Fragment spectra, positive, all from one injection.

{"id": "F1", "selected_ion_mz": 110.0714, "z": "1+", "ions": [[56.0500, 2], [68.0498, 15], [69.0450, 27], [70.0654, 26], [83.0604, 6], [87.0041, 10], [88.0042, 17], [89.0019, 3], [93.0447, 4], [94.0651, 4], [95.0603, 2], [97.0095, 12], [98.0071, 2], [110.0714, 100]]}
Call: Ion formula C5H8N3+; adduct and structure open. RT 7.1 min.
Assigned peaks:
- 56.0500 C3H6N+ loss of C2H2N2
- 68.0498 C4H6N+ loss of CH2N2
- 69.0450 C3H5N2+ loss of C2H3N
- 70.0654 C4H8N+ loss of CN2
- 83.0604 C4H7N2+ loss of HCN
- 93.0447 C5H5N2+ loss of NH3
- 110.0714 C5H8N3+ (precursor)

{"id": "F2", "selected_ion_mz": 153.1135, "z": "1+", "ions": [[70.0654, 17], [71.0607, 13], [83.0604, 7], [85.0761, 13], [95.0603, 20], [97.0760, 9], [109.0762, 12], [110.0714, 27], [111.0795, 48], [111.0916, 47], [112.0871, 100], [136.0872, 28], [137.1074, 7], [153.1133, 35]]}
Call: Ion formula C7H13N4+; adduct and structure open. RT 7.1 min.
Assigned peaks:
- 70.0654 C4H8N+ loss of C3H5N3
- 71.0607 C3H7N2+ loss of C4H6N2
- 83.0604 C4H7N2+ loss of C3H6N2
- 85.0761 C4H9N2+ loss of C3H4N2
- 95.0603 C5H7N2+ loss of C2H6N2
- 97.0760 C5H9N2+ loss of C2H4N2
- 109.0762 C6H9N2+ loss of CH4N2
- 110.0714 C5H8N3+ loss of C2H5N
- 111.0916 C6H11N2+ loss of CH2N2
- 112.0871 C5H10N3+ loss of C2H3N
- 136.0872 C7H10N3+ loss of NH3
- 153.1133 C7H13N4+ (precursor)

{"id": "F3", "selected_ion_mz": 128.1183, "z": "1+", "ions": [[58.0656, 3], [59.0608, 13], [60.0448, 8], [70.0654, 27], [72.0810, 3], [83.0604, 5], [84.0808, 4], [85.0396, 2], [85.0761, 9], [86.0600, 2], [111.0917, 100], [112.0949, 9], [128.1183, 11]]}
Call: Ion formula C6H14N3+; adduct and structure open. RT 7.1 min.
Chance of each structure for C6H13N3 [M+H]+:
- 2-(2-methyl-4,5-dihydroimidazol-1-yl)ethanamine, CC1=NCCN1CCN: 0.10
- not listed: 0.90
Assigned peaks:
- 59.0608 C2H7N2+ loss of C4H7N
- 70.0654 C4H8N+ loss of C2H6N2
- 83.0604 C4H7N2+ loss of C2H7N
- 85.0761 C4H9N2+ loss of C2H5N
- 111.0917 C6H11N2+ loss of NH3
- 128.1183 C6H14N3+ (precursor)

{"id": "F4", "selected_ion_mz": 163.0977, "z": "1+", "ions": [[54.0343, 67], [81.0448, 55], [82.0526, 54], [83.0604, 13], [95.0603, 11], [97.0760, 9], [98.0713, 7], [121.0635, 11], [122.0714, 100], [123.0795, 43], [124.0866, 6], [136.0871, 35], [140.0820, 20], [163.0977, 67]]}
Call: Ion formula C8H11N4+; adduct and structure open. RT 7.1 min.
Assigned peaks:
- 54.0343 C3H4N+
- 81.0448 C4H5N2+ loss of C4H6N2
- 83.0604 C4H7N2+ loss of C4H4N2
- 95.0603 C5H7N2+ loss of C3H4N2
- 97.0760 C5H9N2+ loss of C3H2N2
- 98.0713 C4H8N3+ loss of C4H3N
- 121.0635 C6H7N3+•
- 122.0714 C6H8N3+ loss of C2H3N
- 123.0795 C6H9N3+•
- 124.0866 C6H10N3+ loss of C2HN
- 136.0871 C7H10N3+ loss of HCN
- 163.0977 C8H11N4+ (precursor)

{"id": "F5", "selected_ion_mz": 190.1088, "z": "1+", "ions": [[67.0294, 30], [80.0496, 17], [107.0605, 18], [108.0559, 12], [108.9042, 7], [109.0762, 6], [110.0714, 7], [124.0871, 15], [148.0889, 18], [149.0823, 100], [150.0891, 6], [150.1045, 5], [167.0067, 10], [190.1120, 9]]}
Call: Ion formula C9H12N5+; adduct and structure open. RT 7.1 min.
Assigned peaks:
- 67.0294 C3H3N2+
- 80.0496 C5H6N+
- 107.0605 C6H7N2+ loss of C3H5N3
- 108.0559 C5H6N3+ loss of C4H6N2
- 109.0762 C6H9N2+ loss of C3H3N3
- 110.0714 C5H8N3+ loss of C4H4N2
- 124.0871 C6H10N3+ loss of C3H2N2
- 149.0823 C7H9N4+ loss of C2H3N

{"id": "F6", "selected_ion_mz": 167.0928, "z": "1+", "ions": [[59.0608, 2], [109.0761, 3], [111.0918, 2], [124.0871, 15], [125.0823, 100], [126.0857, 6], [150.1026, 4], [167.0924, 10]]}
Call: C7H11N4O+; most likely C7H10N4O as [M+H]+. No structure assigned. RT 7.1 min.
Chance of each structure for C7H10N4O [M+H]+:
- CC(=O)Nc1nc(C)nc(C)n1 (in silico): 0.06
- CC(=O)Nc1nnc(C)c(C)n1 (in silico): 0.05
- N-[6-(methylamino)pyrimidin-4-yl]acetamide, CNc1cc(NC(C)=O)ncn1: 0.04
- not listed: 0.85
Assigned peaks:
- 124.0871 C6H10N3+ loss of HNCO
- 125.0823 C5H9N4+ loss of C2H2O
- 167.0924 C7H11N4O+ (precursor)

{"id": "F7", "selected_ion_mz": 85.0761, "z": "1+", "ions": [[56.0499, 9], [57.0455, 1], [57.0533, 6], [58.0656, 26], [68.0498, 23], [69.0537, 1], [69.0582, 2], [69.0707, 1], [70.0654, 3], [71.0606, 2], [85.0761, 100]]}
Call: Ion formula C4H9N2+; adduct and structure open. RT 7.1 min.
Assigned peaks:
- 56.0499 C3H6N+ loss of CH3N
- 57.0455 C2H5N2+ loss of C2H4
- 58.0656 C3H8N+ loss of HCN
- 68.0498 C4H6N+ loss of NH3
- 71.0606 C3H7N2+ loss of CH2
- 85.0761 C4H9N2+ (precursor)

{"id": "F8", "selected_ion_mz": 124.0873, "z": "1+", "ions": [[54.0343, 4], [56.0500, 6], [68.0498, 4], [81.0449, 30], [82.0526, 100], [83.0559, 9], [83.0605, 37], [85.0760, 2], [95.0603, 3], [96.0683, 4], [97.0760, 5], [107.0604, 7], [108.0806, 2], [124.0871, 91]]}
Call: Ion formula C6H10N3+; adduct and structure open. RT 7.2 min.
Assigned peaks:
- 54.0343 C3H4N+ loss of C3H6N2
- 56.0500 C3H6N+ loss of C3H4N2
- 81.0449 C4H5N2+ loss of C2H5N
- 83.0605 C4H7N2+ loss of C2H3N
- 97.0760 C5H9N2+ loss of HCN
- 107.0604 C6H7N2+ loss of NH3
- 124.0871 C6H10N3+ (precursor)

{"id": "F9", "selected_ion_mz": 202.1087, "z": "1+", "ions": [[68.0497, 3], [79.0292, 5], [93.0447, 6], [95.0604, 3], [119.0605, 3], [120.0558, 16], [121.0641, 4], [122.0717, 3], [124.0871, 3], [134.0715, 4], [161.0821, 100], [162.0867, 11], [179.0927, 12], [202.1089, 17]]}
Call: Ion formula C10H12N5+; adduct and structure open. RT 7.2 min.
Assigned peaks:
- 79.0292 C4H3N2+
- 93.0447 C5H5N2+
- 120.0558 C6H6N3+ loss of C4H6N2
- 161.0821 C8H9N4+ loss of C2H3N
- 202.1089 C10H12N5+ (precursor)

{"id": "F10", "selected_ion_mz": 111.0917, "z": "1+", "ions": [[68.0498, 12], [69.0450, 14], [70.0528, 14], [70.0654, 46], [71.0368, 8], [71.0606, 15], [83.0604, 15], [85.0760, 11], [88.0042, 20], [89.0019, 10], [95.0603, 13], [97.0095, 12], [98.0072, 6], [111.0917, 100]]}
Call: Ion formula C6H11N2+; adduct and structure open. RT 7.2 min.
Assigned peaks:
- 68.0498 C4H6N+ loss of C2H5N
- 69.0450 C3H5N2+ loss of C3H6
- 70.0654 C4H8N+ loss of C2H3N
- 71.0606 C3H7N2+ loss of C3H4
- 83.0604 C4H7N2+ loss of C2H4
- 85.0760 C4H9N2+ loss of C2H2
- 95.0603 C5H7N2+ loss of CH4
- 111.0917 C6H11N2+ (precursor)

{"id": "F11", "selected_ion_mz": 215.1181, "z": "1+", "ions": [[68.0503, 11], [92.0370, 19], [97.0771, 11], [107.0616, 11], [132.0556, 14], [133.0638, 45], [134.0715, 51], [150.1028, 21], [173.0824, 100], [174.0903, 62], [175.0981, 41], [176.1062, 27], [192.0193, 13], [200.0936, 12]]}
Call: Precursor ion composition C13H15N2O+; no structure assigned. RT 7.2 min.
Assigned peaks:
- 68.0503 C4H6N+
- 92.0370 C5H4N2+•
- 97.0771 C5H9N2+
- 107.0616 C6H7N2+
- 133.0638 C9H9O+ loss of C4H6N2
- 134.0715 C9H10O+•
- 173.0824 C11H11NO+•
- 174.0903 C11H12NO+ loss of C2H3N
- 175.0981 C11H13NO+•
- 176.1062 C11H14NO+ loss of C2HN
- 200.0936 C12H12N2O+•

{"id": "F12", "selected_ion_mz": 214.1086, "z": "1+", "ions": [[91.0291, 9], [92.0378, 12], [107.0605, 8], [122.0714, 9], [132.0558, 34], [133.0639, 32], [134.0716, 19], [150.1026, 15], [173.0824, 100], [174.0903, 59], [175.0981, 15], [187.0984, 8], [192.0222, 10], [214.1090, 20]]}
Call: Ion formula C11H12N5+; adduct and structure open. RT 7.2 min.
Assigned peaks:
- 91.0291 C5H3N2+
- 92.0378 C5H4N2+•
- 107.0605 C6H7N2+
- 122.0714 C6H8N3+ loss of C5H4N2
- 132.0558 C7H6N3+ loss of C4H6N2
- 133.0639 C7H7N3+•
- 134.0716 C7H8N3+ loss of C4H4N2
- 173.0824 C9H9N4+ loss of C2H3N
- 174.0903 C9H10N4+•
- 175.0981 C9H11N4+ loss of C2HN
- 187.0984 C10H11N4+ loss of HCN
- 214.1090 C11H12N5+ (precursor)

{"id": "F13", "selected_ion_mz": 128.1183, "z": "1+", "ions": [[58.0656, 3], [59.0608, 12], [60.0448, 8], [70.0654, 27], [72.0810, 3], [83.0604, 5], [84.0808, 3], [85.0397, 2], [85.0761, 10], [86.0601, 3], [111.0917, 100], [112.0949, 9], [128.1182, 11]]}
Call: Ion formula C6H14N3+; adduct and structure open. RT 7.2 min.
Chance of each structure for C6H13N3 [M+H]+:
- 2-(2-methyl-4,5-dihydroimidazol-1-yl)ethanamine, CC1=NCCN1CCN: 0.10
- not listed: 0.90
Assigned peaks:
- 59.0608 C2H7N2+ loss of C4H7N
- 70.0654 C4H8N+ loss of C2H6N2
- 83.0604 C4H7N2+ loss of C2H7N
- 85.0761 C4H9N2+ loss of C2H5N
- 111.0917 C6H11N2+ loss of NH3
- 128.1182 C6H14N3+ (precursor)

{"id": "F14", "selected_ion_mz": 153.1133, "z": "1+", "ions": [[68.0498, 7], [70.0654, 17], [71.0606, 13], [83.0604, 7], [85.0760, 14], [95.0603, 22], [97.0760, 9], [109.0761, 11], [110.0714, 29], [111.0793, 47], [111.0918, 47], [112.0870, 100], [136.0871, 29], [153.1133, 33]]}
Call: Ion formula C7H13N4+; adduct and structure open. RT 7.3 min.
Assigned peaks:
- 68.0498 C4H6N+ loss of C3H7N3
- 70.0654 C4H8N+ loss of C3H5N3
- 71.0606 C3H7N2+ loss of C4H6N2
- 83.0604 C4H7N2+ loss of C3H6N2
- 85.0760 C4H9N2+ loss of C3H4N2
- 95.0603 C5H7N2+ loss of C2H6N2
- 97.0760 C5H9N2+ loss of C2H4N2
- 109.0761 C6H9N2+ loss of CH4N2
- 110.0714 C5H8N3+ loss of C2H5N
- 111.0918 C6H11N2+ loss of CH2N2
- 112.0870 C5H10N3+ loss of C2H3N
- 136.0871 C7H10N3+ loss of NH3
- 153.1133 C7H13N4+ (precursor)

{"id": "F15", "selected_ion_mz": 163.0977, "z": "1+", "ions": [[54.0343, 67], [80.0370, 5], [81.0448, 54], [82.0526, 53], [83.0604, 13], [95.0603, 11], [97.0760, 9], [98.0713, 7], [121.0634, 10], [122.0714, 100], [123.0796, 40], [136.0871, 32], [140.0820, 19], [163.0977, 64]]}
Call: Ion formula C8H11N4+; adduct and structure open. RT 7.3 min.
Assigned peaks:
- 54.0343 C3H4N+
- 81.0448 C4H5N2+ loss of C4H6N2
- 83.0604 C4H7N2+ loss of C4H4N2
- 95.0603 C5H7N2+ loss of C3H4N2
- 97.0760 C5H9N2+ loss of C3H2N2
- 98.0713 C4H8N3+ loss of C4H3N
- 121.0634 C6H7N3+•
- 122.0714 C6H8N3+ loss of C2H3N
- 123.0796 C6H9N3+•
- 136.0871 C7H10N3+ loss of HCN
- 163.0977 C8H11N4+ (precursor)

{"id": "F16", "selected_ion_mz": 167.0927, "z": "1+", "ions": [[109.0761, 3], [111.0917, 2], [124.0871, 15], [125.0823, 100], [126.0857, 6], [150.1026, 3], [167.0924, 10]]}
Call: C7H11N4O+; most likely C7H10N4O as [M+H]+. No structure assigned. RT 7.3 min.
Chance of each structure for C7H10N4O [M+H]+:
- CC(=O)Nc1nc(C)nc(C)n1 (in silico): 0.06
- CC(=O)Nc1nnc(C)c(C)n1 (in silico): 0.05
- N-[6-(methylamino)pyrimidin-4-yl]acetamide, CNc1cc(NC(C)=O)ncn1: 0.04
- not listed: 0.85
Assigned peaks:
- 124.0871 C6H10N3+ loss of HNCO
- 125.0823 C5H9N4+ loss of C2H2O
- 167.0924 C7H11N4O+ (precursor)

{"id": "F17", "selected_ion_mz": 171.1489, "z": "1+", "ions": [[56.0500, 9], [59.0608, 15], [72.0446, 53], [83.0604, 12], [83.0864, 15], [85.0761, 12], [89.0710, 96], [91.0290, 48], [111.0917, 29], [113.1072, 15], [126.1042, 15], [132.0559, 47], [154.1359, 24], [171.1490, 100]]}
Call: C9H19N2O+; most likely C9H18N2O as [M+H]+. No structure assigned. RT 7.3 min.
Chance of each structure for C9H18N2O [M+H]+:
- 3-Cyclohexyl-1,1-dimethylurea, CN(C)C(=O)NC1CCCCC1: 0.15
- not listed: 0.85
Assigned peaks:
- 56.0500 C3H6N+
- 59.0608 C2H7N2+
- 72.0446 C3H6NO+ loss of C6H13N
- 83.0604 C4H7N2+ loss of C5H12O
- 83.0864 C6H11+ loss of C3H8N2O
- 85.0761 C4H9N2+ loss of C5H10O
- 89.0710 C3H9N2O+ loss of C6H10
- 111.0917 C6H11N2+ loss of C3H8O
- 113.1072 C6H13N2+ loss of C3H6O
- 171.1490 C9H19N2O+ (precursor)

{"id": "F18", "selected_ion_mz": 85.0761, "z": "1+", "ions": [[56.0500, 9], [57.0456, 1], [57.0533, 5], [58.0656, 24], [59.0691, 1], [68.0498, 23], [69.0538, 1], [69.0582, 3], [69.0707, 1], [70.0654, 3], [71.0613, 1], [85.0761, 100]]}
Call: Ion formula C4H9N2+; adduct and structure open. RT 7.3 min.
Assigned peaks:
- 56.0500 C3H6N+ loss of CH3N
- 57.0456 C2H5N2+ loss of C2H4
- 58.0656 C3H8N+ loss of HCN
- 68.0498 C4H6N+ loss of NH3
- 71.0613 C3H7N2+ loss of CH2
- 85.0761 C4H9N2+ (precursor)

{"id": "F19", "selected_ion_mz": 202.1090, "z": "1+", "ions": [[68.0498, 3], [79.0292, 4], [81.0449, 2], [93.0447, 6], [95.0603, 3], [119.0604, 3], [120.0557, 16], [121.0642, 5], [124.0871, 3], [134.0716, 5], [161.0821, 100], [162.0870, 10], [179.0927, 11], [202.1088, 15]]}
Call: Ion formula C10H12N5+; adduct and structure open. RT 7.3 min.
Assigned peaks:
- 79.0292 C4H3N2+
- 93.0447 C5H5N2+
- 120.0557 C6H6N3+ loss of C4H6N2
- 134.0716 C7H8N3+ loss of C3H4N2
- 161.0821 C8H9N4+ loss of C2H3N
- 202.1088 C10H12N5+ (precursor)

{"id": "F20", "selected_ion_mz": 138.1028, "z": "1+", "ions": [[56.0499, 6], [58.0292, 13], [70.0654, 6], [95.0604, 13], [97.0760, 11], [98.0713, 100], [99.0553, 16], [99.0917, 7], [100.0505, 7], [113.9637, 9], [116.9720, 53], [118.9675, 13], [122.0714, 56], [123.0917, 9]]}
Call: Ion formula C7H12N3+; adduct and structure open. RT 7.4 min.
Assigned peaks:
- 56.0499 C3H6N+ loss of C4H6N2
- 70.0654 C4H8N+ loss of C3H4N2
- 95.0604 C5H7N2+ loss of C2H5N
- 97.0760 C5H9N2+ loss of C2H3N
- 98.0713 C4H8N3+ loss of C3H4
- 99.0917 C5H11N2+ loss of C2HN
- 122.0714 C6H8N3+ loss of CH4

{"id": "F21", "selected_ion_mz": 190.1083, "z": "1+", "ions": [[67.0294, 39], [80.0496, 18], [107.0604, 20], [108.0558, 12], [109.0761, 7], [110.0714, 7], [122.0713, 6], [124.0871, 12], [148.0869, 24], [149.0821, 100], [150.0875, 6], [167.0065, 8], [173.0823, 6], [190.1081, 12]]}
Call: Ion formula C9H12N5+; adduct and structure open. RT 7.4 min.
Assigned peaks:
- 67.0294 C3H3N2+
- 80.0496 C5H6N+
- 107.0604 C6H7N2+ loss of C3H5N3
- 108.0558 C5H6N3+ loss of C4H6N2
- 109.0761 C6H9N2+ loss of C3H3N3
- 110.0714 C5H8N3+ loss of C4H4N2
- 122.0713 C6H8N3+ loss of C3H4N2
- 124.0871 C6H10N3+ loss of C3H2N2
- 148.0869 C8H10N3+ loss of CH2N2
- 149.0821 C7H9N4+ loss of C2H3N
- 173.0823 C9H9N4+ loss of NH3
- 190.1081 C9H12N5+ (precursor)

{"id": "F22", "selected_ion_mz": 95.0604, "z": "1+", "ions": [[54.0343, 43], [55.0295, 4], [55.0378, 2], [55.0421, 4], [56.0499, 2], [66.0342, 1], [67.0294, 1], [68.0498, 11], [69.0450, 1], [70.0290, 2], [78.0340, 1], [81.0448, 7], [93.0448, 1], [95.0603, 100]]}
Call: Ion formula C5H7N2+; adduct and structure open. RT 7.4 min.
Assigned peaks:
- 54.0343 C3H4N+ loss of C2H3N
- 55.0295 C2H3N2+ loss of C3H4
- 56.0499 C3H6N+ loss of C2HN
- 68.0498 C4H6N+ loss of HCN
- 81.0448 C4H5N2+ loss of CH2
- 95.0603 C5H7N2+ (precursor)

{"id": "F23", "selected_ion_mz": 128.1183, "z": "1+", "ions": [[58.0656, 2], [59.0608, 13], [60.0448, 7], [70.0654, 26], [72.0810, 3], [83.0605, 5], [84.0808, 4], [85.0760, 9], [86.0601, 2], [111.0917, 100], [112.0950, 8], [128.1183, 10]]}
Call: Ion formula C6H14N3+; adduct and structure open. RT 7.4 min.
Chance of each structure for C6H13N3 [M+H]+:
- 2-(2-methyl-4,5-dihydroimidazol-1-yl)ethanamine, CC1=NCCN1CCN: 0.10
- not listed: 0.90
Assigned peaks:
- 59.0608 C2H7N2+ loss of C4H7N
- 70.0654 C4H8N+ loss of C2H6N2
- 83.0605 C4H7N2+ loss of C2H7N
- 85.0760 C4H9N2+ loss of C2H5N
- 111.0917 C6H11N2+ loss of NH3
- 128.1183 C6H14N3+ (precursor)

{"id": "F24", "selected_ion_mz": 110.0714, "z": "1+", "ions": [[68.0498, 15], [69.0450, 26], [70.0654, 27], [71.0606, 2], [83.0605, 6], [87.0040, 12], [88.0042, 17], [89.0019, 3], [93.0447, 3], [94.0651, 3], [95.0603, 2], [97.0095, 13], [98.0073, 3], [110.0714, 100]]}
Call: Ion formula C5H8N3+; adduct and structure open. RT 7.4 min.
Assigned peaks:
- 68.0498 C4H6N+ loss of CH2N2
- 69.0450 C3H5N2+ loss of C2H3N
- 70.0654 C4H8N+ loss of CN2
- 71.0606 C3H7N2+ loss of C2HN
- 83.0605 C4H7N2+ loss of HCN
- 93.0447 C5H5N2+ loss of NH3
- 110.0714 C5H8N3+ (precursor)

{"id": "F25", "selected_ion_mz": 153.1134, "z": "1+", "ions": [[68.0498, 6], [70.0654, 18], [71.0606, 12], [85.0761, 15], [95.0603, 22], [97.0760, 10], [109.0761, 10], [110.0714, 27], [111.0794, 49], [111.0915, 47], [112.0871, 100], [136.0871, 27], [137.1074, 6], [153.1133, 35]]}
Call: Ion formula C7H13N4+; adduct and structure open. RT 7.4 min.
Assigned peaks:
- 68.0498 C4H6N+ loss of C3H7N3
- 70.0654 C4H8N+ loss of C3H5N3
- 71.0606 C3H7N2+ loss of C4H6N2
- 85.0761 C4H9N2+ loss of C3H4N2
- 95.0603 C5H7N2+ loss of C2H6N2
- 97.0760 C5H9N2+ loss of C2H4N2
- 109.0761 C6H9N2+ loss of CH4N2
- 110.0714 C5H8N3+ loss of C2H5N
- 111.0915 C6H11N2+ loss of CH2N2
- 112.0871 C5H10N3+ loss of C2H3N
- 136.0871 C7H10N3+ loss of NH3
- 153.1133 C7H13N4+ (precursor)

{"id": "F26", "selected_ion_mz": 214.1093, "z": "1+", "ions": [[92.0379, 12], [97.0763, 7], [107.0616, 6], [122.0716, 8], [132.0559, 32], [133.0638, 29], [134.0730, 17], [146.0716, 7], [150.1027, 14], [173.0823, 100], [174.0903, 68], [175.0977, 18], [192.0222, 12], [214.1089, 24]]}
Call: Ion formula C11H12N5+; adduct and structure open. RT 7.4 min.
Assigned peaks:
- 92.0379 C5H4N2+•
- 97.0763 C5H9N2+
- 122.0716 C6H8N3+ loss of C5H4N2
- 132.0559 C7H6N3+ loss of C4H6N2
- 133.0638 C7H7N3+•
- 146.0716 C8H8N3+ loss of C3H4N2
- 173.0823 C9H9N4+ loss of C2H3N
- 174.0903 C9H10N4+•
- 175.0977 C9H11N4+ loss of C2HN
- 214.1089 C11H12N5+ (precursor)

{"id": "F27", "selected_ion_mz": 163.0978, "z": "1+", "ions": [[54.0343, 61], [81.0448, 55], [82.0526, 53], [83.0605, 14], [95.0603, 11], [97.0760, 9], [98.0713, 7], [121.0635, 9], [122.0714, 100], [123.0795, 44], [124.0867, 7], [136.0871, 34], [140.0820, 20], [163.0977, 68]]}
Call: Ion formula C8H11N4+; adduct and structure open. RT 7.4 min.
Assigned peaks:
- 54.0343 C3H4N+
- 81.0448 C4H5N2+ loss of C4H6N2
- 83.0605 C4H7N2+ loss of C4H4N2
- 95.0603 C5H7N2+ loss of C3H4N2
- 97.0760 C5H9N2+ loss of C3H2N2
- 98.0713 C4H8N3+ loss of C4H3N
- 122.0714 C6H8N3+ loss of C2H3N
- 123.0795 C6H9N3+•
- 124.0867 C6H10N3+ loss of C2HN
- 136.0871 C7H10N3+ loss of HCN
- 163.0977 C8H11N4+ (precursor)

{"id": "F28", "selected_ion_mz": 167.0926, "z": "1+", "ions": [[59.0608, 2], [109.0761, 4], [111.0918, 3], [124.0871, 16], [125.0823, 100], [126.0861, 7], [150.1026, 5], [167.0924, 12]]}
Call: C7H11N4O+; most likely C7H10N4O as [M+H]+. No structure assigned. RT 7.5 min.
Chance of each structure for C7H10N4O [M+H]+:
- CC(=O)Nc1nc(C)nc(C)n1 (in silico): 0.06
- CC(=O)Nc1nnc(C)c(C)n1 (in silico): 0.05
- N-[6-(methylamino)pyrimidin-4-yl]acetamide, CNc1cc(NC(C)=O)ncn1: 0.04
- not listed: 0.85
Assigned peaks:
- 124.0871 C6H10N3+ loss of HNCO
- 125.0823 C5H9N4+ loss of C2H2O
- 167.0924 C7H11N4O+ (precursor)

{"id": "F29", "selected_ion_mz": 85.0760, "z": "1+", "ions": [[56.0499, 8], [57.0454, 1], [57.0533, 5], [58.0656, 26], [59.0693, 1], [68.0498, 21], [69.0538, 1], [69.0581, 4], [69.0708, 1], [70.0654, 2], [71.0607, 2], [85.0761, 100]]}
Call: Ion formula C4H9N2+; adduct and structure open. RT 7.5 min.
Assigned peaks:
- 56.0499 C3H6N+ loss of CH3N
- 58.0656 C3H8N+ loss of HCN
- 68.0498 C4H6N+ loss of NH3
- 71.0607 C3H7N2+ loss of CH2
- 85.0761 C4H9N2+ (precursor)

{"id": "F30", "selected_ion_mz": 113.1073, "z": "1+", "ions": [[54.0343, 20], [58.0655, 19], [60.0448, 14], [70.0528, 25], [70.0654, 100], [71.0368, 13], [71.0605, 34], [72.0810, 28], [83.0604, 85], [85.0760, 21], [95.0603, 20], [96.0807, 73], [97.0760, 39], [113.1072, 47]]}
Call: Ion formula C6H13N2+; adduct and structure open. RT 7.5 min.
Assigned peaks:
- 54.0343 C3H4N+ loss of C3H9N
- 58.0655 C3H8N+ loss of C3H5N
- 70.0654 C4H8N+ loss of C2H5N
- 71.0605 C3H7N2+ loss of C3H6
- 72.0810 C4H10N+ loss of C2H3N
- 83.0604 C4H7N2+ loss of C2H6
- 85.0760 C4H9N2+ loss of C2H4
- 96.0807 C6H10N+ loss of NH3
- 97.0760 C5H9N2+ loss of CH4
- 113.1072 C6H13N2+ (precursor)

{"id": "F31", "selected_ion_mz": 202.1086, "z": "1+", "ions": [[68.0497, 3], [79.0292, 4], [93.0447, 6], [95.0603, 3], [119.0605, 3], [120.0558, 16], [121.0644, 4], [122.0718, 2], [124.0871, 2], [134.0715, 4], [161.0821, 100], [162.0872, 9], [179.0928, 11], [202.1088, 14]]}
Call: Ion formula C10H12N5+; adduct and structure open. RT 7.5 min.
Assigned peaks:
- 79.0292 C4H3N2+
- 93.0447 C5H5N2+
- 120.0558 C6H6N3+ loss of C4H6N2
- 134.0715 C7H8N3+ loss of C3H4N2
- 161.0821 C8H9N4+ loss of C2H3N
- 202.1088 C10H12N5+ (precursor)

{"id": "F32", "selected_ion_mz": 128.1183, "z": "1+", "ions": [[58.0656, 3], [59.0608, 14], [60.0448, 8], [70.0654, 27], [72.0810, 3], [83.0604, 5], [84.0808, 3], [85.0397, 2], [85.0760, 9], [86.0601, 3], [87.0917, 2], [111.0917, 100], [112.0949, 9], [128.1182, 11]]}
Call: Ion formula C6H14N3+; adduct and structure open. RT 7.6 min.
Chance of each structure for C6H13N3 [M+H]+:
- 2-(2-methyl-4,5-dihydroimidazol-1-yl)ethanamine, CC1=NCCN1CCN: 0.10
- not listed: 0.90
Assigned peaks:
- 59.0608 C2H7N2+ loss of C4H7N
- 70.0654 C4H8N+ loss of C2H6N2
- 83.0604 C4H7N2+ loss of C2H7N
- 85.0760 C4H9N2+ loss of C2H5N
- 111.0917 C6H11N2+ loss of NH3
- 128.1182 C6H14N3+ (precursor)

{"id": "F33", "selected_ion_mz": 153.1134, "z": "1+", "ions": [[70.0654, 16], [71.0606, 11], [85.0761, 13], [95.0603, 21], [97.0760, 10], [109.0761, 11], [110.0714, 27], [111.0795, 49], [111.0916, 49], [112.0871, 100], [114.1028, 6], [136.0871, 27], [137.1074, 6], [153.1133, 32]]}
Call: Ion formula C7H13N4+; adduct and structure open. RT 7.6 min.
Assigned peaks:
- 70.0654 C4H8N+ loss of C3H5N3
- 71.0606 C3H7N2+ loss of C4H6N2
- 85.0761 C4H9N2+ loss of C3H4N2
- 95.0603 C5H7N2+ loss of C2H6N2
- 97.0760 C5H9N2+ loss of C2H4N2
- 109.0761 C6H9N2+ loss of CH4N2
- 110.0714 C5H8N3+ loss of C2H5N
- 111.0916 C6H11N2+ loss of CH2N2
- 112.0871 C5H10N3+ loss of C2H3N
- 114.1028 C5H12N3+ loss of C2HN
- 136.0871 C7H10N3+ loss of NH3
- 153.1133 C7H13N4+ (precursor)

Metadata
Sample origin: Mus musculus
Instrument: Q-Exactive
Preparation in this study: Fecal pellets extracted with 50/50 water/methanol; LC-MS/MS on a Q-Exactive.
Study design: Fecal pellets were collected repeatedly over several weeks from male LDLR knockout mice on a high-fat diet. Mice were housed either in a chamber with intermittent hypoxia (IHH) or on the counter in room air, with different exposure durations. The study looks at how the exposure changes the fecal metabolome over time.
Dose: 8 weeks
Treatment: intermittent hypoxia (IHH)
Material: feces
Time: collection 4
Setting: In chamber
Extract: 50/50 water/methanol
Latitude and longitude as deposited: 32.84 N, 117.26 W
Medium: high-fat diet
Genotype: LDLR knockout
Cage: 1
Data set: Mouse Fecal Metabolites
Keywords: Mouse, Fecal, Feces
